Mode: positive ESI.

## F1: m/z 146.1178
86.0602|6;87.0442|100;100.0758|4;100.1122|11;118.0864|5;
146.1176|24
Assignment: Fragments: 118.0864 C5H12NO2+, 100.1122 C6H14N+, 87.0442 C4H7O2+, 86.0602 C4H8NO+. Composition C7H16NO2+; not identified further. (p = 1.00). Eluted at 0.4 min.

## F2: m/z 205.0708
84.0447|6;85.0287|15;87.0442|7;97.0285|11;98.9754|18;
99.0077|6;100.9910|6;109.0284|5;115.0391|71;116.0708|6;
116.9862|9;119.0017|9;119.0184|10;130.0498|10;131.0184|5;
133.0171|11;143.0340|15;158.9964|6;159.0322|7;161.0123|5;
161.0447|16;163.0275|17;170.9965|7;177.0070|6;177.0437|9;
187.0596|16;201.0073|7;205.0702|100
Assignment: Fragment formulas: 187.0596 C8H11O5+, 161.0447 C6H9O5+, 115.0391 C5H7O3+, 85.0287 C4H5O2+. Composition C8H13O6+; not identified further. (p = 0.99). Eluted at 0.4 min.

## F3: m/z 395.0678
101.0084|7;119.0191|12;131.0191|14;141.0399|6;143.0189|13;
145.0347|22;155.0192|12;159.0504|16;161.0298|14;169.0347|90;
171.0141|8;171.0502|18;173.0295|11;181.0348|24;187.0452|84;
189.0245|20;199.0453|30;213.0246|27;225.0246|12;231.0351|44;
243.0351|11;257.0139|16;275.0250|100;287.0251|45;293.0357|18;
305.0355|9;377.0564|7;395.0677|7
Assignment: Unknown. Eluted at 0.4 min.

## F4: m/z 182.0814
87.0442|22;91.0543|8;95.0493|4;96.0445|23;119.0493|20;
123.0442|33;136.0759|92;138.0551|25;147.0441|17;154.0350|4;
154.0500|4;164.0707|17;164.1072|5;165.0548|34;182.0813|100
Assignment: [M+H]+ of C9H11NO3. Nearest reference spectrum Tyrosine, C(=O)(O)C(N)Cc1ccc(O)cc1; the fit is partial, so an isomer is as likely. Eluted at 0.4 min.

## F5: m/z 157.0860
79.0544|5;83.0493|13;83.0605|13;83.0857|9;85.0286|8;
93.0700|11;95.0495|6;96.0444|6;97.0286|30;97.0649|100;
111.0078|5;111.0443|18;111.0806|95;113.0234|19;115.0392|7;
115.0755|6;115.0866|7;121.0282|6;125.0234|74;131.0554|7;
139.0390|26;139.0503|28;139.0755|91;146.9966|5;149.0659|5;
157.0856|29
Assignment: Composition C8H13O3+; not identified further. (p = 1.00). Eluted at 0.4 min.

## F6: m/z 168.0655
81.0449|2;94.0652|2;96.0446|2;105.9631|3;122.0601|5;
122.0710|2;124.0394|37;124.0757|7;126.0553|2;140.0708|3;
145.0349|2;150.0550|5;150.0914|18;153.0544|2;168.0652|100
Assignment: Composition C8H10NO3+; not identified further. May be an in-source fragment. (p = 0.99). Eluted at 0.5 min.

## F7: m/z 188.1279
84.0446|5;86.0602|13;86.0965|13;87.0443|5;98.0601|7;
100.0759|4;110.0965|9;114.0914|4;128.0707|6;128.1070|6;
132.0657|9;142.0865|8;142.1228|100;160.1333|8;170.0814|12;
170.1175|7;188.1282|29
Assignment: Composition C9H18NO3+; not identified further. (p = 0.99). Eluted at 0.5 min.
Candidates for C9H19NO4 [M+H-H2O]+, with the chance of each: CC(C)CC(NC(C)C(O)O)C(=O)O, p=15% | CCC(C)C(NC(C)C(O)O)C(=O)O, p=3% | not listed, p=82%

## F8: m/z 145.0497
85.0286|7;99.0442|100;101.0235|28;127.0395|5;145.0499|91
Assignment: Fragments: 101.0235 C4H5O3+, 99.0442 C5H7O2+, 85.0286 C4H5O2+. Composition C6H9O4+; not identified further. (p = 1.00). Eluted at 0.5 min.

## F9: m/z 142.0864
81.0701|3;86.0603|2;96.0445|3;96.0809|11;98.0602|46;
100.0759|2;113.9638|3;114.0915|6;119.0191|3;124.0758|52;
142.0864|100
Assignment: Composition C7H12NO2+; not identified further. (p = 1.00). Eluted at 0.5 min.

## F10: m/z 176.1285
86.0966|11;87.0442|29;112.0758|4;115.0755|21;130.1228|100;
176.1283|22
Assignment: Likely formula C8H17NO3 ([M+H]+, ion C8H18NO3+). (p = 0.99). Eluted at 0.5 min.
Candidates for C8H17NO3 [M+H]+, with the chance of each: 2-(2-hydroxyethylamino)-4-methylpentanoic acid, CC(C)CC(NCCO)C(=O)O, p=30% | CCC(C)C(NCCO)C(=O)O (in silico), p=7% | not listed, p=63%

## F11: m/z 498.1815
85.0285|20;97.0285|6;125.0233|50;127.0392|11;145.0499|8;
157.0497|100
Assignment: Likely formula C19H28O14 ([M+NH4]+, ion C19H32NO14+). (p = 0.97). Eluted at 0.5 min.
Candidates for C19H28O14 [M+NH4]+, with the chance of each: COc1cc(OC2OC(COC3OC(CO)C(O)C(O)C3O)C(O)C(O)C2O)cc(O)c1O (in silico), p=9% | COc1c(O)cc(OC2OC(COC3OC(CO)C(O)C(O)C3O)C(O)C(O)C2O)cc1O (in silico), p=4% | not listed, p=87%

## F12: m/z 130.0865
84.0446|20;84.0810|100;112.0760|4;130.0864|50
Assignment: Assigned ions: 112.0760 C6H10NO+, 84.0810 C5H10N+, 84.0446 C4H6NO+. Likely formula C6H11NO2 ([M+H]+, ion C6H12NO2+). (p = 0.86). Eluted at 0.5 min.

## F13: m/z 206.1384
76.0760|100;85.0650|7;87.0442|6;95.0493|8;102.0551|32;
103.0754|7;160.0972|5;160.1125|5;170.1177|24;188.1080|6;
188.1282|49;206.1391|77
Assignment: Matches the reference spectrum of Dexpanthenol. Formula C9H19NO4, ion [M+H]+, structure CC(C)(CO)C(O)C(=O)NCCCO. Eluted at 0.5 min.

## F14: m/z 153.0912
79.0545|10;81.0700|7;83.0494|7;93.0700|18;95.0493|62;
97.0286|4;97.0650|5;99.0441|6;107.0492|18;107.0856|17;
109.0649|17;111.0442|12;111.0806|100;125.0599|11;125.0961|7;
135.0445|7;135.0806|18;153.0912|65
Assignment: Composition C9H13O2+; not identified further. (p = 1.00). Eluted at 0.6 min.

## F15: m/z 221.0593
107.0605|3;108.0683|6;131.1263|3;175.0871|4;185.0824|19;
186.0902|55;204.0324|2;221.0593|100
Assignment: Composition C10H10ClN4+; not identified further. (p = 1.00). Eluted at 0.6 min.

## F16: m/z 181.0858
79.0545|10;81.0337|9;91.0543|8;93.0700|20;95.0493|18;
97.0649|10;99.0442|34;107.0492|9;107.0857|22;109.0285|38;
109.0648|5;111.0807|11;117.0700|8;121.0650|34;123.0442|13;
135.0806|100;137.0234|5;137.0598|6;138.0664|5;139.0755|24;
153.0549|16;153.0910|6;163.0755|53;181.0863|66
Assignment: Composition C10H13O3+; not identified further. (p = 1.00). Eluted at 0.6 min.

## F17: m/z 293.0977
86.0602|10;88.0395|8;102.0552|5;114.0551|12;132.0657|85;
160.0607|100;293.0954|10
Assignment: [M+H]+, C10H16N2O8, O=C(O)CN(CCN(CC(=O)O)CC(=O)O)CC(=O)O, EDTA [level 2]. Eluted at 0.6 min.

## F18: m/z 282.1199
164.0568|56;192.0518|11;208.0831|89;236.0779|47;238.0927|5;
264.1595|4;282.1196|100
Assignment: Likely formula C11H15N5O4 ([M+H]+, ion C11H16N5O4+). Class: Imidazopyrimidines. (p = 0.95). Eluted at 0.6 min.

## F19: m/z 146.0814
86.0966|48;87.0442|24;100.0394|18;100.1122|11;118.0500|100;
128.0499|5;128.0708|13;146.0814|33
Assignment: Assigned ions: 118.0500 C4H8NO3+, 87.0442 C4H7O2+. Likely formula C6H11NO3 ([M+H]+, ion C6H12NO3+). (p = 0.99). Eluted at 0.6 min.

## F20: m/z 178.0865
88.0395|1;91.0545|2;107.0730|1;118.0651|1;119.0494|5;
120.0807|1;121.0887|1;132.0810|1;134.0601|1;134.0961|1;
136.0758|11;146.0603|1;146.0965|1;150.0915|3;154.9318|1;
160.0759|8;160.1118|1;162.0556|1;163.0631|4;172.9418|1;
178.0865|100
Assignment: Composition C10H12NO2+; not identified further. (p = 1.00). Eluted at 0.7 min.

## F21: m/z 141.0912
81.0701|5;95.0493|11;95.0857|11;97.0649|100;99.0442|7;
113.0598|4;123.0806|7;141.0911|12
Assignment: Composition C8H13O2+; not identified further. (p = 1.00). Eluted at 0.7 min.

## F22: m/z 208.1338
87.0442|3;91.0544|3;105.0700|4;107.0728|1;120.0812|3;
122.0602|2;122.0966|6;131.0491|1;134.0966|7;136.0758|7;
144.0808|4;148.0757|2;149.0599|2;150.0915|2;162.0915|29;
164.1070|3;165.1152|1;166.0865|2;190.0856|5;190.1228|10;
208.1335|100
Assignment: Composition C12H18NO2+; not identified further. (p = 0.99). Eluted at 0.7 min.

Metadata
Study organism: Homo sapiens
Mass spectrometer: Q Exactive
Extract: ethanol
Material: surface swab
Setting: house
Study: Homechem LCMS data
Keywords: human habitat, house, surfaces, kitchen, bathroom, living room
